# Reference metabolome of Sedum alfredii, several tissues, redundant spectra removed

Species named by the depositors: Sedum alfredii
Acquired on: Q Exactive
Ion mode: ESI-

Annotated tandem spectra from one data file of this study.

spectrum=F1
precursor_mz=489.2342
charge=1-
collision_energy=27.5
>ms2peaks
57.034(1.000) <C3H5O->
59.014(0.978) <C2H3O2->
61.988(0.087)
71.014(0.295) <C3H3O2->
73.029(0.115) <C3H5O2->
85.029(0.156) <C4H5O2->
99.045(0.924) <C5H7O2->
101.024(0.432) <C4H5O3->
113.025(0.139) <C5H5O3->
125.024(0.369) <C6H5O3->
161.046(0.114) <C6H9O5->
227.035(0.290) <C13H7O4->
255.030(0.471)
284.033(0.567)
285.040(0.577)
327.182(0.117) <C17H27O6->
345.192(0.542)
387.202(0.189)
Interpretation: Likely formula C23H38O11 ([M-H]-, ion C23H37O11-).

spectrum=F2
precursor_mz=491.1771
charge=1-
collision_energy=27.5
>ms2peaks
59.014(0.313) <C2H3O2->
71.014(0.404) <C3H3O2->
73.029(0.390) <C3H5O2->
83.014(0.150) <C4H3O2->
89.025(0.228) <C3H5O3->
101.024(0.215) <C4H5O3->
113.025(0.126) <C5H5O3->
116.928(0.110)
123.045(1.000) <C7H7O2->
125.025(0.117) <C6H5O3->
145.051(0.449) <C6H9O4->
167.035(0.214) <C8H7O4->
209.045(0.694) <C10H9O5->
239.056(0.409)
307.103(0.987)
371.078(0.130)
401.087(0.107)
431.154(0.149)
Interpretation: Composition C21H31O13-; not identified further.

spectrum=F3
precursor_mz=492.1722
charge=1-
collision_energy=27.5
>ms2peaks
59.014(0.119) <C2H3O2->
61.988(1.000)
Interpretation: Precursor ion composition C20H30NO13-; no structure assigned.

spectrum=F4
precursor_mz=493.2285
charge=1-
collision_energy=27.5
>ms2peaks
57.035(0.113) <C3H5O->
59.014(1.000) <C2H3O2->
71.014(0.349) <C3H3O2->
73.029(0.295) <C3H5O2->
75.009(0.075) <C2H3O3->
85.030(0.132) <C4H5O2->
87.009(0.071) <C3H3O3->
89.024(0.273) <C3H5O3->
101.024(0.548) <C4H5O3->
103.040(0.229) <C4H7O3->
119.035(0.140) <C4H7O4->
125.025(0.081) <C6H5O3->
131.035(0.109) <C5H7O4->
143.035(0.095) <C6H7O4->
145.051(0.089) <C6H9O4->
163.061(0.710) <C6H11O5->
205.072(0.209) <C8H13O6->
349.186(0.076)
Interpretation: Likely formula C22H38O12 ([M-H]-, ion C22H37O12-).

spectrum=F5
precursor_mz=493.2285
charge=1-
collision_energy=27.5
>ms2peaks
57.035(0.113) <C3H5O->
59.014(1.000) <C2H3O2->
71.014(0.349) <C3H3O2->
73.029(0.295) <C3H5O2->
75.009(0.075) <C2H3O3->
85.030(0.132) <C4H5O2->
87.009(0.071) <C3H3O3->
89.024(0.273) <C3H5O3->
101.024(0.548) <C4H5O3->
103.040(0.229) <C4H7O3->
119.035(0.140) <C4H7O4->
125.025(0.081) <C6H5O3->
131.035(0.109) <C5H7O4->
143.035(0.095) <C6H7O4->
145.051(0.089) <C6H9O4->
163.061(0.710) <C6H11O5->
205.072(0.209) <C8H13O6->
349.186(0.076)
Interpretation: Likely formula C22H38O12 ([M-H]-, ion C22H37O12-).

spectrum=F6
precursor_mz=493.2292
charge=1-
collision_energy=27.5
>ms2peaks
57.034(0.747) <C3H5O->
59.014(1.000) <C2H3O2->
71.014(0.393) <C3H3O2->
73.029(0.141) <C3H5O2->
85.030(0.101) <C4H5O2->
89.024(0.293) <C3H5O3->
99.045(0.764) <C5H7O2->
101.024(0.496) <C4H5O3->
113.025(0.189) <C5H5O3->
119.035(0.111) <C4H7O4->
125.025(0.425) <C6H5O3->
143.035(0.065) <C6H7O4->
161.046(0.137) <C6H9O5->
187.134(0.057)
331.177(0.184) <C16H27O7->
349.186(0.649)
391.197(0.196)
493.229(0.213) <precursor>
Interpretation: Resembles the [M+HCOO]- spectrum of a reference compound (CC12CCC(C(OC3OC(COC4OCC(O)(CO)C4O)C(O)C(O)C3O)C1)C(C)(C)O2, m/z 509.2240); the precursor differs by -O. Likely C21H36O10, observed as [M+HCOO]-. The link is tentative.

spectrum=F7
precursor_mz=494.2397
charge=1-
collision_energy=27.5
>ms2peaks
59.014(1.000) <C2H3O2->
119.050(0.069) <C8H7O->
145.030(0.070) <C9H5O2->
163.040(0.047) <C9H7O3->
288.161(0.464) <C17H22NO3->
Interpretation: Formula C25H37NO9 ([M-H]-), rings plus double bonds: 8. No structure assigned.

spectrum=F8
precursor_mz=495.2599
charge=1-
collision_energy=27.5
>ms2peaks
59.014(1.000) <C2H3O2->
61.988(0.033)
71.014(0.209) <C3H3O2->
73.029(0.226) <C3H5O2->
83.014(0.061) <C4H3O2->
85.030(0.047) <C4H5O2->
89.024(0.074) <C3H5O3->
101.024(0.212) <C4H5O3->
113.025(0.111) <C5H5O3->
119.035(0.037)
161.046(0.045) <C6H9O5->
261.186(0.042)
405.228(0.047)
423.238(0.044)
435.237(0.046)
Interpretation: Likely formula C26H40O9 ([M-H]-, ion C26H39O9-). Likely class: Prenol lipids.
